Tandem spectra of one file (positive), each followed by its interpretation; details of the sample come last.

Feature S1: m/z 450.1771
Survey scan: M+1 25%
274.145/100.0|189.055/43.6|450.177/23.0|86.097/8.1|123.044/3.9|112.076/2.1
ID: The ion is C22H28NO9+. Class: Organooxygen compounds. Elutes at 6.8 min. CE 30.

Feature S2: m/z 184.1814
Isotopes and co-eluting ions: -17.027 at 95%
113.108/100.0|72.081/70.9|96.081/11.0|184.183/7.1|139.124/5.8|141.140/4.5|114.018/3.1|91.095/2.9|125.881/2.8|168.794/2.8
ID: The ion is C10H22N3+. Elutes at 6.8 min. CE 30.

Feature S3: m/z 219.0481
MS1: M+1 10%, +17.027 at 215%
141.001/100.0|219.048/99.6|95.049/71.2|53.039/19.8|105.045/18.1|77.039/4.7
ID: Ion C12H11O2S+, likely [M+H]+ of C12H10O2S; structure open. Class: Benzene and substituted derivatives. Elutes at 6.8 min. CE 30.
Ranked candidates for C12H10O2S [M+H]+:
Diphenylsulfone, O=S(=O)(c1ccccc1)c1ccccc1 (45%)
not listed (55%)

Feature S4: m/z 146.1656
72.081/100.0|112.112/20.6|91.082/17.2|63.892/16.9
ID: Ion C7H20N3+, likely [M+H]+ of C7H19N3; structure open. Class: Organonitrogen compounds. Elutes at 6.8 min. CE 30.
Ranked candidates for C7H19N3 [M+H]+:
spermidine, NCCCCNCCCN (30%)
N'-(1-aminopropan-2-yl)butane-1,4-diamine, CC(CN)NCCCCN (6%)
N'-(2-aminopropyl)butane-1,4-diamine, CC(N)CNCCCCN (5%)
not listed (59%)

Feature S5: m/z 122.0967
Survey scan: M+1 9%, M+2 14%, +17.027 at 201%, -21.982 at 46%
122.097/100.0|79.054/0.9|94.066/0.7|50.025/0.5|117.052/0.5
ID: The ion is C8H12N+. Elutes at 6.8 min. CE 30.
Ranked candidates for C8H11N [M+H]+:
N-ethylaniline, CCNc1ccccc1 (12%)
C=C1C=CN2CCCC12 (in silico) (6%)
2-Ethylaniline, CCc1ccccc1N (5%)
not listed (77%)

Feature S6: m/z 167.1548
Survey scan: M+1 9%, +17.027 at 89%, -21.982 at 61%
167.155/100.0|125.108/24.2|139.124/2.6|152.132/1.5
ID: The ion is C10H19N2+. Elutes at 6.8 min. CE 30.

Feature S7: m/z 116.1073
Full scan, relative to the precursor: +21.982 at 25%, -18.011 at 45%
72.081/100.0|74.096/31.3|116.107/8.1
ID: Assigned ions: 74.096 C4H12N+, 72.081 C4H10N+. The ion is C6H14NO+. Elutes at 6.8 min. CE 30.

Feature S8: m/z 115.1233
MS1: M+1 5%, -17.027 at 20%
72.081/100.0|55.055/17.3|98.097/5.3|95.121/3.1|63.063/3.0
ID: Main product ions: 98.097 C6H12N+, 72.081 C4H10N+, 55.055 C4H7+. Ion C6H15N2+, likely [M+H]+ of C6H14N2; structure open. Elutes at 6.8 min. CE 30.
Ranked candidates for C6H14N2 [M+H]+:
2,4,5-trimethylimidazolidine, CC1NC(C)C(C)N1 (4%)
2-methyl-1,3-diazepane, CC1NCCCCN1 (4%)
N'-ethenylbutane-1,4-diamine, C=CNCCCCN (4%)
2-(aziridin-1-yl)-2-methylpropan-1-amine, CC(C)(CN)N1CC1 (3%)
not listed (85%)

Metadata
Species: Homo sapiens
Instrument: Thermo Q Exactive Plus Orbitrap
Time: time point 5
Material: jejunum lumen supernatant
Method: HILIC, positive mode
Run details: factor: Time point 5
Data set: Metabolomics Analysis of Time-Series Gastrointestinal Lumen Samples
